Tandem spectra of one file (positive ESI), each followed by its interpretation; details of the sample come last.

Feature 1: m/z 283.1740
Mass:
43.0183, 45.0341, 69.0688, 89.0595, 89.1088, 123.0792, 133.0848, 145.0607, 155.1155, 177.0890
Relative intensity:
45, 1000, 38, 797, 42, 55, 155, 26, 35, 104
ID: C12H26O7, seen as [M+H]+; assigned to Hexaethylene glycol, OCCOCCOCCOCCOCCOCCO. Class: Organooxygen compounds.
Fragment ions: 43.0183: C2H3O+ | 45.0341: C2H5O+ | 89.0595: C4H9O2+ from *CCOCCO | 123.0792: C8H11O+ | 133.0848: C6H13O3+ from *CCOCCOCCO
Candidates for C12H26O7 [M+H]+, with the chance of each: Hexaethylene glycol, OCCOCCOCCOCCOCCOCCO: 95% | something else: 5%

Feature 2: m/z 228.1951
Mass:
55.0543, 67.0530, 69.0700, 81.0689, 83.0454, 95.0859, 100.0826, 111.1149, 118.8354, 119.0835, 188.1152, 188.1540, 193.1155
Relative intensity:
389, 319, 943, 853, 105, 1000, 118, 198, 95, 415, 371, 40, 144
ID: The ion is C13H26NO2+.
Fragment ions: 55.0543: C4H7+ | 67.0530: C5H7+ | 69.0700: C5H9+ | 81.0689: C6H9+ | 95.0859: C7H11+

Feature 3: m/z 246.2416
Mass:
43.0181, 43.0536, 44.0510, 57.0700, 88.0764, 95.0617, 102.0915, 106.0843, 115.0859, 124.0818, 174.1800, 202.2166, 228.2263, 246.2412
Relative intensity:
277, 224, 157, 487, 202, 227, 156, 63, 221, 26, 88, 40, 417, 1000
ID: Likely formula C14H31NO2 ([M+H]+, ion C14H32NO2+).
Fragment ions: 43.0181: C2H3O+ | 43.0536: C3H7+ | 57.0700: C4H9+ | 88.0764: C4H10NO+ | 102.0915: C5H12NO+ | 202.2166: C12H28NO+ (C2H4O lost) | 246.2412: C14H32NO2+ (precursor)
Candidates, with the chance of each: 2-[decyl(2-hydroxyethyl)amino]ethanol, CCCCCCCCCCN(CCO)CCO as [M+H]+: 35% | Myristic acid, CCCCCCCCCCCCCC(=O)O as [M+NH4]+: 7% | something else: 58%

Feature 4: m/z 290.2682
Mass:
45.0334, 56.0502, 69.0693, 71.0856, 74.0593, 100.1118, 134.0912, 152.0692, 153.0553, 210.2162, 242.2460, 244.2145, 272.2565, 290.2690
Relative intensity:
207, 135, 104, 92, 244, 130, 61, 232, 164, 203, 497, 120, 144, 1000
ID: Likely formula C16H35NO3 ([M+H]+, ion C16H36NO3+).
Fragment ions: 45.0334: C2H5O+ | 56.0502: C3H6N+ | 69.0693: C5H9+ | 71.0856: C5H11+ | 74.0593: C3H8NO+ | 100.1118: C6H14N+ | 242.2460: C15H32NO+ (CH4O2 lost) | 272.2565: C16H34NO2+ (H2O lost) | 290.2690: C16H36NO3+ (precursor)

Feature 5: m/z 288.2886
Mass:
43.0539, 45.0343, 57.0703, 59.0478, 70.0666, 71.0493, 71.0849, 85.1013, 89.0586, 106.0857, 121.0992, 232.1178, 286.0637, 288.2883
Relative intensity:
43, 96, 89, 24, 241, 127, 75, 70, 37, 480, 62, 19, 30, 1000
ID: Likely formula C17H37NO2 ([M+H]+, ion C17H38NO2+).
Fragment ions: 43.0539: C3H7+ | 45.0343: C2H5O+ | 57.0703: C4H9+ | 71.0493: C4H7O+ | 71.0849: C5H11+ | 85.1013: C6H13+ | 106.0857: C4H12NO2+ | 288.2883: C17H38NO2+ (precursor)

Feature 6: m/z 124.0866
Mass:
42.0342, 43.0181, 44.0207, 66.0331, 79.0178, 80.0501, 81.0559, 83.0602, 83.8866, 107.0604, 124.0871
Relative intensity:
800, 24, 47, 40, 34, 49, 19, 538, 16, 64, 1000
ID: The ion is C6H10N3+.
Fragment ions: 42.0342: C2H4N+ (C4H6N2 lost) | 66.0331: C4H4N+ (C2H6N2 lost) | 80.0501: C5H6N+ (CH4N2 lost) | 83.0602: C4H7N2+ (C2H3N lost) | 107.0604: C6H7N2+ (NH3 lost) | 124.0871: C6H10N3+ (precursor)

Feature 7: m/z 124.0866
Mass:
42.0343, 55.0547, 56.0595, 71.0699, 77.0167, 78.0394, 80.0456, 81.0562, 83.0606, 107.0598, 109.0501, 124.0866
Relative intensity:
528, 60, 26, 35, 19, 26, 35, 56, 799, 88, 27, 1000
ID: The ion is C6H10N3+.
Fragment ions: 42.0343: C2H4N+ (C4H6N2 lost) | 55.0547: C4H7+ (C2H3N3 lost) | 83.0606: C4H7N2+ (C2H3N lost) | 107.0598: C6H7N2+ (NH3 lost) | 124.0866: C6H10N3+ (precursor)

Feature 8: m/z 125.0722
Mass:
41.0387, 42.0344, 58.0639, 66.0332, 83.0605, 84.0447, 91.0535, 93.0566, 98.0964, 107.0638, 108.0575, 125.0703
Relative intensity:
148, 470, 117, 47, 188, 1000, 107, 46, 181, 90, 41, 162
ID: The ion is C6H9N2O+.
Fragment ions: 41.0387: C3H5+ (C3H4N2O lost) | 42.0344: C2H4N+ (C4H5NO lost) | 58.0639: C3H8N+ (C3HNO lost) | 66.0332: C4H4N+ (C2H5NO lost) | 83.0605: C4H7N2+ (C2H2O lost) | 84.0447: C4H6NO+ (C2H3N lost) | 125.0703: C6H9N2O+ (precursor)

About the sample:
Organism: Homo sapiens
Acquired on: 6545 Q-TOF LC/MS
Study: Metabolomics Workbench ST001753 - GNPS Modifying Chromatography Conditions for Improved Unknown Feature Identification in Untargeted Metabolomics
Tags: GNPS
